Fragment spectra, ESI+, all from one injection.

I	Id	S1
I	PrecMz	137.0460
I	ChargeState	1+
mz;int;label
67.029;0.060;C3H3N2+ (loss of C2H2N2O)
67.039;0.077;
68.047;0.138;
70.068;0.078;
72.935;0.069;
78.034;0.061;
81.044;0.090;C4H5N2+ (loss of CN2O)
81.936;0.073;
82.038;0.172;C3H4N3+ (loss of C2HNO)
92.049;0.134;
94.040;0.218;C4H4N3+ (loss of HNCO)
94.066;0.131;
95.043;0.095;
96.078;0.185;
108.083;0.060;
110.034;0.599;C4H4N3O+ (loss of HCN)
119.035;0.610;C5H3N4+ (loss of H2O)
137.045;1.000;C5H5N4O+ (precursor)
$$$$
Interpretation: C5H5N4O+; most likely C5H4N4O as [M+H]+. No structure assigned. Estimated probability 0.90. Observed at 0.5 min.
Structure candidates for C5H4N4O [M+H]+, most likely first: Allopurinol, Oc1ncnc2n[nH]cc12 (13%) | Hypoxanthine, Oc1ncnc2nc[nH]c12 (12%) | 9-hydroxypurine, On1cnc2cncnc21 (5%) | something else (70%)

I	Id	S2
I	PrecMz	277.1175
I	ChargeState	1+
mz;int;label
52.998;0.076;
86.062;0.306;
92.057;0.134;
105.067;0.136;
107.049;0.509;C7H7O+ (loss of C7H10N2O3)
125.080;0.082;
136.076;1.000;C8H10NO+ (loss of C6H7NO3)
137.078;0.131;
160.034;0.110;
168.106;0.104;
170.070;0.075;
171.073;0.082;
188.030;0.106;
236.172;0.148;
241.095;0.096;C14H13N2O2+ (loss of 2 H2O)
249.134;0.097;
260.152;0.139;
277.116;0.295;C14H17N2O4+ (precursor)
$$$$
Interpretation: C14H17N2O4+; most likely C14H16N2O4 as [M+H]+. No structure assigned. Likely class: Carboxylic acids and derivatives. Estimated probability 0.90. Observed at 0.8 min.
Structure candidates for C14H16N2O4 [M+H]+, most likely first: cyclo(3-Hydroxy-Pro-Tyr), O=C1NC(Cc2ccc(O)cc2)C(=O)N2CC(O)CC12 (21%) | something else (79%)

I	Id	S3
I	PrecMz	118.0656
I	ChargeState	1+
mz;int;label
58.064;0.023;
59.071;0.032;
60.075;0.029;
63.024;0.014;C5H3+ (loss of C3H5N)
65.037;0.150;C5H5+ (loss of C3H3N)
77.038;0.012;
89.037;0.032;
91.054;1.000;C7H7+ (loss of HCN)
92.058;0.116;
118.065;0.656;C8H8N+ (precursor)
$$$$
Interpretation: Level 2: INDOLE | C8H7N | [M+H]+ | c1ccc2[nH]ccc2c1. (Organoheterocyclic compounds / Indoles and derivatives). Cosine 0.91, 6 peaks. Observed at 1.4 min.

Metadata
Organism or sample type: Antarctic bacteria
Instrument: Agilent QTOF
Data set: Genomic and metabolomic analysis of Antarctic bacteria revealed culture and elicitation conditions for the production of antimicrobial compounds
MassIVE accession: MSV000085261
